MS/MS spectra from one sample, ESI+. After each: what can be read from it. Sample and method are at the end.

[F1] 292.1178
107.049 100 C7H7O+
275.092 19 C15H15O5+ (NH3 lost)
169.049 15 C8H9O4+
149.060 4
127.039 2
Assignment: Best ion formula, uncertain: C15H18NO5+. (p = 0.73). tR 469 s.

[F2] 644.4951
89.060 100 C4H9O2+
133.086 62 C6H13O3+
177.112 12 C8H17O4+
87.045 5 C4H7O2+
459.284 4
73.065 3
240.782 2
221.139 2
212.962 2
371.229 2
131.071 2
110.948 2
272.846 2
82.897 2
87.124 2
68.027 2
Assignment: C32H70NO11+; most likely C32H66O11 as [M+NH4]+. No structure assigned. (p = 0.89). tR 681 s.
Possible structures for C32H66O11 [M+NH4]+ (probability): CCCCCCCCCCCCOCCOCCOCCOCCOCCOCCOCCOCCOCCOCCO: 37%; CC(C)CC(C)CC(CC(C)C)OCCOCCOCCOCCOCCOCCOCCOCCOCCOCCO: 6%; CCCCCCCCCCC(C)OCCOCCOCCOCCOCCOCCOCCOCCOCCOCCO (in silico): 4%; not listed: 53%

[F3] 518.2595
306.106 100 C12H17N3NaO5+
518.258 84 C23H37N5NaO7+ precursor
419.190 62 C18H28N4NaO6+ (C5H9NO lost)
70.065 43 C4H8N+
373.184 27 C17H26N4NaO4+
129.102 18 C6H13N2O+
86.097 18 C5H12N+
209.053 15 C7H10N2NaO4+
72.081 11 C4H10N+
84.081 11 C5H10N+
116.071 8 C5H10NO2+
484.108 7
110.072 7 C5H8N3+
201.080 7
54.057 6
120.080 6 C8H10N+
124.881 6
65.056 5
Assignment: C23H37N5NaO7+; most likely C23H37N5O7 as [M+Na]+. No structure assigned. (p = 0.90). tR 304 s.
Possible structures for C23H37N5O7 [M+Na]+ (probability): CCC(C)C(NC(=O)C1CCCN1C(=O)CNC(=O)C1CCC(=O)N1)C(=O)NC(C(=O)O)C(C)C (in silico): 15%; CC(C)CC(NC(=O)C1CCCN1C(=O)CNC(=O)C1CCC(=O)N1)C(=O)NC(C(=O)O)C(C)C (in silico): 7%; not listed: 78%

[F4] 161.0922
90.055 100 C3H8NO2+ (C3H5NO lost)
81.017 57
161.093 31 C6H13N2O3+ precursor
120.081 28
74.060 20 C3H8NO+ (C3H5NO2 lost)
115.087 15 C5H11N2O+ (CH2O2 lost)
84.081 15 C5H10N+ (CH3NO3 lost)
120.066 15 C4H10NO3+ (C2H3N lost)
102.055 12 C4H8NO2+ (C2H5NO lost)
82.945 11
72.081 9 C4H10N+ (C2H3NO3 lost)
144.081 9
79.021 8
126.055 8 C6H8NO2+ (H2O + NH3 lost)
98.060 7 C5H8NO+ (CH5NO2 lost)
116.071 6 C5H10NO2+ (CH3NO lost)
56.050 5 C3H6N+
58.066 5 C3H8N+
115.033 5
130.086 5
70.066 5 C4H8N+ (C2H5NO3 lost)
113.071 4 C5H9N2O+ (CH4O2 lost)
83.016 4
144.102 4
83.022 3
143.082 3
104.071 3
102.062 3
73.084 3
86.061 2
86.097 2
142.948 2
96.044 2
68.050 2
61.011 1
74.088 1
Assignment: C6H13N2O3+; most likely C6H12N2O3 as [M+H]+. No structure assigned. (p = 0.97). tR 39 s.
Possible structures for C6H12N2O3 [M+H]+ (probability): alanyl-L-alanine, CC(N)C(=O)NC(C)C(=O)O: 28%; not listed: 72%

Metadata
Mass spectrometer: Q Exactive
Preparation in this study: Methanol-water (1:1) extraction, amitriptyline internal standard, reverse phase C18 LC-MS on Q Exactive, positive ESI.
Run details: method: C18 reverse phase, positive ESI, Q Exactive; setting: anaerobic; treatment: phloretin; medium: diluted BHI; extract: methanol-water (1:1); run type: medium control; time: 12 h
Dataset: Bacteroides thetaiotaomicron
